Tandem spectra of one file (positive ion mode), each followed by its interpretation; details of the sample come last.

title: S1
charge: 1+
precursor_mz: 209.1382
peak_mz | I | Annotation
55.0182 | 20 | C3H3O+ loss of C6H18O4
59.0494 | 45 | C3H7O+ loss of C6H14O4
83.0855 | 11 | C6H11+ loss of C3H10O5
84.9596 | 9 | 
87.0440 | 8 | C4H7O2+ loss of C5H14O3
89.0596 | 100 | C4H9O2+ loss of C5H12O3
99.0439 | 8 | C5H7O2+ loss of C4H14O3
100.1121 | 33 | 
103.0753 | 36 | C5H11O2+ loss of C4H10O3
107.0854 | 8 | C8H11+ loss of CH10O5
109.0648 | 9 | C7H9O+ loss of C2H12O4
121.0647 | 11 | C8H9O+ loss of CH12O4
123.0804 | 11 | C8H11O+ loss of CH10O4
133.0859 | 29 | C6H13O3+ loss of C3H8O2
139.0862 | 12 | 
148.1118 | 9 | 
149.0596 | 16 | 
149.0961 | 8 | 
151.0754 | 13 | 
151.0963 | 15 | C6H15O4+ loss of C3H6O
151.1114 | 8 | 
167.9765 | 13 | 
169.0494 | 10 | 
177.0545 | 32 | 
185.9873 | 20 | 
186.9650 | 19 | 
191.0699 | 16 | 
191.1065 | 9 | 
Interpretation: C9H21O5+; most likely C9H20O5 as [M+H]+. No structure assigned. It comes off at 0.9 min.
Ranked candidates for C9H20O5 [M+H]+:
- COCCOCCOCCOCCO 0.17
- 3-[2-[2-(2-hydroxyethoxy)ethoxy]ethoxy]propan-1-ol, OCCCOCCOCCOCCO (in silico) 0.04
- something else 0.79

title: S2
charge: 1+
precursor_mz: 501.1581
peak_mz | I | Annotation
137.0596 | 32 | C8H9O2+
138.0627 | 2 | 
164.9194 | 1 | 
317.0849 | 1 | C11H18NaO9+ loss of C9H12O4
501.1574 | 100 | C20H30NaO13+ (precursor)
Interpretation: C20H30NaO13+; most likely C20H30O13 as [M+Na]+. No structure assigned. It comes off at 1.0 min.

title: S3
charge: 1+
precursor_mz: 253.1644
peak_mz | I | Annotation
59.0494 | 29 | C3H7O+ loss of C8H18O5
81.0699 | 4 | 
87.0440 | 11 | C4H7O2+ loss of C7H18O4
89.0596 | 100 | C4H9O2+ loss of C7H16O4
95.0855 | 4 | C7H11+ loss of C4H14O6
103.0390 | 3 | 
103.0753 | 22 | C5H11O2+ loss of C6H14O4
107.0702 | 5 | C4H11O3+ loss of C7H14O3
109.1012 | 4 | 
133.0858 | 33 | C6H13O3+ loss of C5H12O3
147.1013 | 7 | C7H15O3+ loss of C4H10O3
151.0962 | 5 | C6H15O4+ loss of C5H10O2
177.1119 | 7 | C8H17O4+ loss of C3H8O2
195.1225 | 8 | C8H19O5+ loss of C3H6O
235.0955 | 4 | 
Interpretation: The ion is C11H25O6+. Likely class: Organooxygen compounds. It comes off at 1.8 min.

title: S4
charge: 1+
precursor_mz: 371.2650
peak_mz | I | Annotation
89.0596 | 16 | 
100.0757 | 4 | C5H10NO+
100.1120 | 12 | C6H14N+
103.0389 | 7 | C4H7O3+
111.0439 | 6 | C6H7O2+
128.0705 | 17 | C6H10NO2+
133.0858 | 14 | 
140.0704 | 4 | C7H10NO2+
177.1121 | 4 | 
182.1538 | 16 | C11H20NO+ loss of C7H15N3O3
209.1647 | 8 | C12H21N2O+ loss of C6H14N2O3
210.1487 | 100 | C12H20NO2+ loss of C6H15N3O2
211.1520 | 8 | 
227.1751 | 26 | C12H23N2O2+ loss of C6H12N2O2
228.1591 | 6 | C12H22NO3+ loss of C6H13N3O
244.2017 | 21 | C12H26N3O2+ loss of C6H9NO2
327.2010 | 14 | 
336.2276 | 7 | C18H30N3O3+ loss of H2O + NH3
337.2113 | 29 | 
338.2150 | 3 | 
354.2383 | 41 | C18H32N3O4+ loss of NH3
355.2418 | 5 | 
371.2645 | 36 | C18H35N4O4+ (precursor)
Interpretation: The ion is C18H35N4O4+. It comes off at 2.5 min.

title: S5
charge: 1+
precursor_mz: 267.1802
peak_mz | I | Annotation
59.0494 | 71 | C3H7O+
85.0648 | 4 | 
87.0441 | 4 | 
89.0596 | 100 | C4H9O2+ loss of C8H18O4
99.0440 | 10 | C5H7O2+ loss of C7H20O4
101.0597 | 6 | C5H9O2+ loss of C7H18O4
103.0753 | 24 | C5H11O2+ loss of C7H16O4
107.0702 | 5 | C4H11O3+ loss of C8H16O3
109.0647 | 6 | C7H9O+ loss of C5H18O5
121.1012 | 5 | C9H13+ loss of C3H14O6
123.0803 | 5 | C8H11O+ loss of C4H16O5
125.0597 | 5 | C7H9O2+ loss of C5H18O4
133.0858 | 35 | C6H13O3+ loss of C6H14O3
147.1014 | 13 | C7H15O3+ loss of C5H12O3
149.0959 | 7 | C10H13O+ loss of C2H14O5
151.0963 | 13 | C6H15O4+ loss of C6H12O2
167.1065 | 8 | C10H15O2+ loss of C2H12O4
173.0960 | 6 | 
189.1271 | 6 | 
191.1066 | 5 | 
207.1378 | 5 | 
209.1168 | 28 | 
209.1379 | 5 | C9H21O5+ loss of C3H6O
213.1270 | 4 | 
231.1378 | 7 | 
249.1112 | 7 | 
249.1484 | 13 | 
267.1774 | 6 | C12H27O6+ (precursor)
Interpretation: C12H27O6+; most likely C12H26O6 as [M+H]+. No structure assigned. Likely class: Organooxygen compounds. It comes off at 2.6 min.

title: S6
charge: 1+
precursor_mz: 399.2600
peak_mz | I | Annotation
89.0596 | 5 | 
100.0756 | 3 | 
100.1119 | 12 | C6H14N+
111.0439 | 6 | C6H7O2+
128.0704 | 14 | C6H10NO2+
133.0858 | 3 | 
140.0704 | 5 | C7H10NO2+
145.0493 | 4 | C6H9O4+
182.1538 | 19 | C11H20NO+
209.1647 | 4 | 
210.1486 | 100 | C12H20NO2+ loss of C7H15N3O3
211.1519 | 8 | 
227.1750 | 8 | C12H23N2O2+ loss of C7H12N2O3
228.1592 | 6 | C12H22NO3+ loss of C7H13N3O2
255.1700 | 11 | C13H23N2O3+ loss of C6H12N2O2
272.1965 | 10 | C13H26N3O3+ loss of C6H9NO2
337.2116 | 23 | C18H29N2O4+ loss of CH6N2O
354.2382 | 19 | C18H32N3O4+ loss of CH3NO
382.2328 | 19 | C19H32N3O5+ loss of NH3
399.2591 | 20 | C19H35N4O5+ (precursor)
Interpretation: C19H35N4O5+; most likely C19H34N4O5 as [M+H]+. No structure assigned. Likely class: Carboxylic acids and derivatives. It comes off at 2.9 min.

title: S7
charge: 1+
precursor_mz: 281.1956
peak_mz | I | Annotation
57.0338 | 4 | C3H5O+
59.0494 | 100 | C3H7O+
87.0439 | 4 | 
89.0596 | 43 | C4H9O2+ loss of C9H20O4
99.0440 | 8 | C5H7O2+ loss of C8H22O4
101.0597 | 4 | C5H9O2+ loss of C8H20O4
103.0753 | 32 | C5H11O2+ loss of C8H18O4
107.0702 | 8 | C4H11O3+ loss of C9H18O3
117.0909 | 11 | C6H13O2+ loss of C7H16O4
139.0366 | 5 | 
147.1013 | 15 | C7H15O3+ loss of C6H14O3
161.1172 | 4 | C8H17O3+ loss of C5H12O3
165.0891 | 6 | 
165.1115 | 4 | 
263.1267 | 5 | 
281.1990 | 3 | 
Interpretation: C13H29O6+; most likely C13H28O6 as [M+H]+. No structure assigned. Likely class: Organooxygen compounds. It comes off at 3.0 min.

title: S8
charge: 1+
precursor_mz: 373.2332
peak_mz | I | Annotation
59.0494 | 4 | 
89.0596 | 4 | C4H9O2+
100.1120 | 5 | C6H14N+
103.0754 | 6 | C5H11O2+
111.0439 | 3 | 
114.0913 | 100 | C6H12NO+
115.0947 | 4 | 
128.0705 | 4 | C6H10NO2+
182.1538 | 8 | C11H20NO+ loss of C7H13NO5
210.1487 | 34 | C12H20NO2+ loss of C6H13NO4
211.1516 | 3 | 
224.1281 | 4 | C12H18NO3+ loss of C6H15NO3
228.1592 | 10 | C12H22NO3+ loss of C6H11NO3
242.1385 | 15 | C12H20NO4+ loss of C6H13NO2
337.2119 | 12 | C18H29N2O4+ loss of 2 H2O
355.2226 | 14 | C18H31N2O5+ loss of H2O
373.2327 | 22 | C18H33N2O6+ (precursor)
Interpretation: C18H33N2O6+; most likely C18H32N2O6 as [M+H]+. No structure assigned. Likely class: Carboxylic acids and derivatives. It comes off at 3.2 min.
Ranked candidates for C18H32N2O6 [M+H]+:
- O=C(O)CCCCCNC(=O)CCCCC(=O)NCCCCCC(=O)O 0.18
- O=C(O)CCCCCNC(=O)CCCCCNC(=O)CCCCC(=O)O (in silico) 0.15
- something else 0.67

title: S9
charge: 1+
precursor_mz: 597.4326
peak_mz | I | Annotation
100.1119 | 17 | C6H14N+
111.0438 | 5 | C6H7O2+
128.0704 | 12 | C6H10NO2+
140.0705 | 5 | C7H10NO2+
167.0700 | 9 | C9H11O3+
181.0493 | 14 | C9H9O4+
182.1537 | 13 | C11H20NO+
209.1646 | 23 | C12H21N2O+
210.1486 | 100 | C12H20NO2+
211.1520 | 7 | 
226.1909 | 5 | C12H24N3O+
227.1751 | 20 | C12H23N2O2+
228.1590 | 11 | C12H22NO3+
233.0804 | 11 | C13H13O4+
244.2017 | 15 | C12H26N3O2+
263.0907 | 4 | 
336.2276 | 16 | C18H30N3O3+
337.2108 | 22 | C16H27N5O3+•
354.2382 | 19 | C18H32N3O4+
417.1537 | 11 | 
436.3164 | 6 | C24H42N3O4+ loss of C6H15N3O2
453.3431 | 9 | C24H45N4O4+ loss of C6H12N2O2
470.3695 | 15 | C24H48N5O4+ loss of C6H9NO2
562.3936 | 4 | 
579.4210 | 6 | C30H55N6O5+ loss of H2O
580.4062 | 30 | C30H54N5O6+ loss of NH3
581.4094 | 5 | 
597.4322 | 72 | C30H57N6O6+ (precursor)
Interpretation: C30H57N6O6+; most likely C30H56N6O6 as [M+H]+. No structure assigned. Likely class: Fatty Acyls. It comes off at 3.2 min.
Ranked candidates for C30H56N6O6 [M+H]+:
- NC(=O)CCCCC(=O)NCCCCCCNC(=O)CCCCC(=O)NCCCCCCNC(=O)CCCCC(N)=O (in silico) 0.14
- something else 0.86

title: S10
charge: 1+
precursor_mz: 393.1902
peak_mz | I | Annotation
71.0854 | 3 | 
125.0962 | 4 | 
133.0647 | 3 | 
137.0596 | 11 | C8H9O2+
149.0232 | 17 | C8H5O3+
150.0265 | 10 | 
151.0755 | 5 | C9H11O2+
161.0598 | 6 | C10H9O2+
163.0751 | 5 | C10H11O2+
167.0700 | 15 | C9H11O3+
177.0908 | 100 | C11H13O2+
178.0942 | 7 | 
193.0858 | 61 | C11H13O3+
194.0895 | 5 | 
195.1015 | 12 | C11H15O3+ loss of C10H14O4
221.1169 | 10 | C13H17O3+ loss of C8H12O4
260.1503 | 20 | 
261.1536 | 4 | 
393.1909 | 21 | C21H29O7+ (precursor)
Interpretation: C21H29O7+; most likely C21H28O7 as [M+H]+. No structure assigned. It comes off at 3.3 min.

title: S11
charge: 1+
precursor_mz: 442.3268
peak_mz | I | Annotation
59.0494 | 49 | C3H7O+
71.0492 | 12 | C4H7O+
83.0489 | 13 | C5H7O+
85.0647 | 14 | C5H9O+
87.0441 | 13 | C4H7O2+
89.0596 | 15 | 
95.0492 | 13 | C6H7O+
99.0438 | 18 | C5H7O2+
100.1121 | 22 | C6H14N+
107.0852 | 12 | C8H11+
109.0646 | 14 | C7H9O+
111.0802 | 13 | C7H11O+
114.0911 | 14 | C6H12NO+
125.0957 | 15 | C8H13O+
135.0803 | 12 | C9H11O+
170.1540 | 38 | C10H20NO+
182.1537 | 17 | C11H20NO+
198.1488 | 100 | C11H20NO2+
209.1160 | 14 | C10H15N3O2+•
209.1660 | 13 | 
210.1488 | 93 | C12H20NO2+
228.1593 | 20 | C12H22NO3+
245.1855 | 18 | C12H25N2O3+ loss of C11H19NO2
297.2533 | 14 | C17H33N2O2+ loss of C6H11NO3
337.2099 | 17 | 
383.1496 | 27 | 
424.3172 | 35 | C23H42N3O4+ loss of H2O
442.3277 | 68 | C23H44N3O5+ (precursor)
Interpretation: Formula C23H43N3O5 ([M+H]+), rings plus double bonds: 4. No structure assigned. It comes off at 4.1 min.

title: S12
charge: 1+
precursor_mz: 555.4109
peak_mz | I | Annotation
59.0493 | 6 | C3H7O+
87.0440 | 12 | C4H7O2+
89.0596 | 35 | 
100.1120 | 17 | C6H14N+
114.0913 | 73 | C6H12NO+
133.0859 | 18 | 
140.0682 | 7 | 
167.0698 | 7 | C9H11O3+
170.1536 | 25 | C10H20NO+
177.1116 | 6 | 
181.0490 | 6 | C9H9O4+
182.1538 | 12 | C11H20NO+
198.1487 | 60 | C11H20NO2+
209.1651 | 23 | C12H21N2O+
210.1487 | 57 | C12H20NO2+
227.1750 | 6 | C12H23N2O2+
228.1590 | 12 | C12H22NO3+
242.1393 | 7 | C12H20NO4+
297.2532 | 16 | C17H33N2O2+
314.2798 | 22 | C17H36N3O2+
336.2270 | 9 | C18H30N3O3+
337.2118 | 9 | C18H29N2O4+
341.2426 | 6 | C18H33N2O4+
358.2697 | 25 | C18H36N3O4+ loss of C11H19NO2
424.3165 | 21 | C23H42N3O4+ loss of C6H13NO2
468.3065 | 7 | C24H42N3O6+ loss of C5H13N
537.3990 | 11 | C29H53N4O5+ loss of H2O
555.4117 | 100 | C29H55N4O6+ (precursor)
Interpretation: C29H55N4O6+; most likely C29H54N4O6 as [M+H]+. No structure assigned. Likely class: Fatty Acyls. It comes off at 4.2 min.

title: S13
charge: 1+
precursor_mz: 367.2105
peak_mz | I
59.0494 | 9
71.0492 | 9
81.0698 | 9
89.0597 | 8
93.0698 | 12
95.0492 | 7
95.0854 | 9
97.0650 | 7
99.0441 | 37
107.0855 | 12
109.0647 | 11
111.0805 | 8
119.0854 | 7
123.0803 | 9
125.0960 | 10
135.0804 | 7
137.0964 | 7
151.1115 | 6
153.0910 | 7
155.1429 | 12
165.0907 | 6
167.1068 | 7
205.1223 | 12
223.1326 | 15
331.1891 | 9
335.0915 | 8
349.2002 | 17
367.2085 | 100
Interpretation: Not annotated. It comes off at 4.9 min.

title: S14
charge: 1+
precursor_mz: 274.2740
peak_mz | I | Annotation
57.0702 | 4 | C4H9+
58.0654 | 16 | C3H8N+
62.0602 | 10 | C2H8NO+
69.0699 | 7 | C5H9+
71.0492 | 6 | C4H7O+
71.0855 | 4 | C5H11+
81.0698 | 6 | C6H9+ loss of C10H27NO2
83.0855 | 7 | C6H11+ loss of C10H25NO2
85.0648 | 4 | C5H9O+ loss of C11H27NO
93.0698 | 4 | C7H9+ loss of C9H27NO2
95.0856 | 7 | C7H11+ loss of C9H25NO2
97.0649 | 4 | C6H9O+ loss of C10H27NO
97.1010 | 6 | C7H13+ loss of C9H23NO2
99.0441 | 4 | 
107.0855 | 4 | C8H11+ loss of C8H25NO2
109.0649 | 5 | 
109.1012 | 5 | C8H13+ loss of C8H23NO2
123.0803 | 4 | 
133.1011 | 5 | 
135.0803 | 5 | 
147.1167 | 7 | 
149.0960 | 4 | 
159.0803 | 4 | 
189.1277 | 10 | 
256.2636 | 13 | C16H34NO+ loss of H2O
257.1915 | 5 | 
258.0498 | 9 | 
274.2739 | 100 | C16H36NO2+ (precursor)
Interpretation: Ion formula probably C16H36NO2+. It comes off at 5.0 min.

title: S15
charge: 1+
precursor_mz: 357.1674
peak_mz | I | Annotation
55.0545 | 43 | C4H7+
57.0702 | 100 | C4H9+
59.0494 | 11 | C3H7O+
69.0699 | 8 | C5H9+
71.0855 | 6 | C5H11+
81.0698 | 9 | C6H9+
83.0855 | 49 | C6H11+
85.0651 | 6 | C5H9O+
93.0700 | 10 | C7H9+
95.0855 | 11 | C7H11+
97.1012 | 7 | C7H13+
99.0441 | 8 | C5H7O2+
99.0807 | 8 | C6H11O+
101.0961 | 56 | C6H13O+
107.0854 | 6 | C8H11+
109.1010 | 7 | C8H13+
111.0806 | 7 | C7H11O+
121.1011 | 6 | C9H13+
125.0962 | 6 | C8H13O+
137.0597 | 11 | C8H9O2+
138.9789 | 11 | C2H4O5P+
156.9896 | 30 | C2H6O6P+
183.0055 | 16 | C4H8O6P+ loss of C10H22O2
200.2009 | 15 | 
201.0159 | 8 | C4H10O7P+ loss of C10H20O
257.0785 | 51 | C8H18O7P+ loss of C6H12O
307.0964 | 10 | 
357.1686 | 9 | C14H30O8P+ (precursor)
Interpretation: C14H30O8P+; most likely C14H29O8P as [M+H]+. No structure assigned. It comes off at 5.0 min.
Ranked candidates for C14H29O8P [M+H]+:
- CCCCOCCOP(=O)(OCCOCCCC)OCC(=O)O (in silico) 0.15
- something else 0.85

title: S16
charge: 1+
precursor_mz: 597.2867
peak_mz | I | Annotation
55.0545 | 1 | C4H7+
83.0855 | 3 | C6H11+
97.1011 | 3 | C7H13+
99.0439 | 1 | C5H7O2+
107.0855 | 1 | C8H11+
109.1014 | 1 | C8H13+
111.0803 | 2 | C7H11O+
125.0960 | 5 | C8H13O+
135.0806 | 1 | 
143.0703 | 1 | C7H11O3+
153.0910 | 1 | 
157.0853 | 1 | C8H13O3+
175.0966 | 2 | C8H15O4+
183.0627 | 3 | C7H10F3O2+
189.1122 | 4 | C9H17O4+
197.0785 | 10 | C8H12F3O2+
199.0959 | 2 | 
211.0940 | 13 | C9H14F3O2+
213.1119 | 5 | 
227.1276 | 7 | 
249.1099 | 1 | C12H16F3O2+
353.2285 | 1 | 
409.1825 | 16 | C14H29ClF3N4O4+ loss of C9H16O4
410.1860 | 2 | 
423.1983 | 14 | 
424.2012 | 1 | 
437.2133 | 6 | 
597.2836 | 100 | C23H45ClF3N4O8+ (precursor)
Interpretation: Precursor ion composition C23H45ClF3N4O8+; no structure assigned. It comes off at 5.4 min.

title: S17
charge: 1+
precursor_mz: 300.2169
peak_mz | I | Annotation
55.0545 | 9 | C4H7+
67.0543 | 8 | C5H7+
69.0699 | 10 | C5H9+
71.0855 | 11 | C5H11+
81.0697 | 15 | C6H9+
83.0854 | 16 | C6H11+
89.0594 | 7 | 
93.0699 | 12 | C7H9+
95.0853 | 16 | C7H11+
97.1011 | 14 | C7H13+
99.0802 | 13 | C6H11O+
107.0854 | 10 | C8H11+ loss of C8H19NO4
109.1014 | 10 | C8H13+ loss of C8H17NO4
111.0439 | 10 | C6H7O2+ loss of C10H23NO2
111.0803 | 9 | C7H11O+ loss of C9H19NO3
113.0595 | 14 | C6H9O2+ loss of C10H21NO2
121.0647 | 18 | C8H9O+ loss of C8H21NO3
121.1010 | 9 | C9H13+ loss of C7H17NO4
125.0962 | 12 | C8H13O+ loss of C8H17NO3
129.0547 | 8 | C6H9O3+ loss of C10H21NO
145.1009 | 21 | C11H13+ loss of C5H17NO4
149.0959 | 100 | C10H13O+ loss of C6H17NO3
150.0995 | 7 | 
207.1378 | 13 | C13H19O2+ loss of C3H11NO2
231.0537 | 7 | 
245.0696 | 10 | 
255.0799 | 23 | 
283.0738 | 11 | 
Interpretation: C16H30NO4+; most likely C16H26O4 as [M+NH4]+. No structure assigned. It comes off at 5.5 min.

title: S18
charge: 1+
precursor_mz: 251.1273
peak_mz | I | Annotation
57.0701 | 4 | C4H9+ loss of C10H10O4
59.0493 | 3 | 
71.0855 | 4 | 
81.0699 | 4 | 
85.0646 | 4 | C5H9O+ loss of C9H10O3
85.1011 | 17 | C6H13+ loss of C8H6O4
93.0699 | 4 | 
95.0855 | 4 | 
98.9841 | 5 | 
99.0441 | 3 | 
99.0804 | 4 | C6H11O+ loss of C8H8O3
107.0853 | 4 | 
109.0648 | 3 | 
121.1011 | 3 | 
123.0804 | 3 | 
133.1011 | 4 | 
135.1168 | 4 | 
149.0232 | 100 | C8H5O3+ loss of C6H14O
150.0265 | 5 | 
151.1117 | 4 | 
165.0908 | 9 | C10H13O2+ loss of C4H6O2
208.2056 | 5 | 
209.1169 | 11 | C12H17O3+ loss of C2H2O
233.1535 | 5 | 
Interpretation: C14H19O4+; most likely C14H18O4 as [M+H]+. No structure assigned. Likely class: Benzene and substituted derivatives. It comes off at 5.5 min.

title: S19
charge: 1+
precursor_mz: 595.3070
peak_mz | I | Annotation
59.0494 | 2 | C3H7O+
79.0542 | 2 | C6H7+
81.0698 | 3 | C6H9+
83.0854 | 2 | C6H11+
93.0698 | 2 | C7H9+
95.0854 | 2 | C7H11+
97.1011 | 5 | C7H13+
107.0854 | 3 | C8H11+
109.1014 | 2 | C8H13+
123.0803 | 3 | 
125.0960 | 8 | C8H13O+
153.0906 | 2 | 
163.1117 | 3 | C11H15O+
173.0956 | 2 | 
183.0992 | 3 | C8H14F3O+
189.1122 | 4 | C9H17O4+
191.1056 | 2 | 
209.0783 | 25 | C9H12F3O2+
209.1157 | 2 | 
211.0941 | 2 | C9H14F3O2+
227.1275 | 7 | C12H19O4+
249.1099 | 2 | 
293.1697 | 2 | 
379.2094 | 2 | 
407.2007 | 12 | 
409.2188 | 11 | 
435.1956 | 6 | 
595.3057 | 100 | C23H47F3N4O8P+ (precursor)
Interpretation: Level 4: C23H47F3N4O8P+. It comes off at 5.5 min.

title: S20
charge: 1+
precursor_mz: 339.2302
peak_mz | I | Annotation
55.0545 | 5 | C4H7+
57.0701 | 10 | C4H9+
69.0699 | 77 | C5H9+
71.0855 | 14 | C5H11+
81.0699 | 4 | C6H9+
93.0700 | 3 | 
95.0854 | 5 | C7H11+
98.9841 | 100 | H4O4P+
107.0854 | 6 | C8H11+
109.1011 | 4 | 
111.1167 | 64 | C8H15+
129.1272 | 9 | C8H17O+
140.0103 | 4 | 
167.1072 | 3 | 
227.1040 | 3 | 
Interpretation: C16H36O5P+; most likely C16H35O5P as [M+H]+. No structure assigned. Likely class: Organic phosphoric acids and derivatives. It comes off at 5.6 min.

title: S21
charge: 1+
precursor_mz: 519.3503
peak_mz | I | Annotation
99.0440 | 1 | C5H7O2+
105.0334 | 2 | C7H5O+
149.0595 | 21 | C9H9O2+
184.0732 | 6 | C9H12O4+•
193.0857 | 3 | C11H13O3+
293.1015 | 1 | 
337.1279 | 1 | 
519.3498 | 100 | C25H52NaO9+ (precursor)
Interpretation: C25H52NaO9+; most likely C25H52O9 as [M+Na]+. No structure assigned. Likely class: Organooxygen compounds. Another ion of the same compound would help confirm this. It comes off at 6.1 min.

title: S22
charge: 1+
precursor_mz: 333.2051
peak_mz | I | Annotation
69.0699 | 7 | C5H9+
71.0854 | 3 | 
81.0697 | 3 | 
85.0646 | 3 | 
91.0541 | 4 | C7H7+
93.0699 | 5 | C7H9+
95.0854 | 8 | C7H11+
105.0334 | 7 | C7H5O+
107.0853 | 5 | C8H11+
109.1010 | 5 | C8H13+
111.0438 | 3 | 
120.0805 | 7 | 
135.1162 | 4 | C10H15+ loss of C10H14O4
149.0595 | 100 | C9H9O2+ loss of C11H20O2
150.0629 | 19 | 
166.0862 | 6 | 
179.1059 | 5 | C11H15O2+ loss of C9H14O2
181.0853 | 6 | C10H13O3+ loss of C10H16O
189.0905 | 4 | 
215.1070 | 6 | C14H15O2+ loss of C6H14O2
219.1012 | 14 | C13H15O3+ loss of C7H14O
231.1020 | 5 | C14H15O3+ loss of C6H14O
255.1374 | 4 | 
257.1535 | 9 | C17H21O2+ loss of C3H8O2
287.1990 | 4 | 
297.1850 | 10 | C20H25O2+ loss of 2 H2O
315.1951 | 27 | C20H27O3+ loss of H2O
333.2043 | 69 | C20H29O4+ (precursor)
Interpretation: Ion formula probably C20H29O4+. It comes off at 6.3 min.

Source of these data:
Source given for the study: built environment
Acquired on: Q Exactive
Method: C18 positive ESI Q Exactive Plus
Setting: research building
Extract: 50% ethanol
Material: cloth surface swab
Surface location: floor_office
Data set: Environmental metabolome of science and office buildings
Tags: built environment
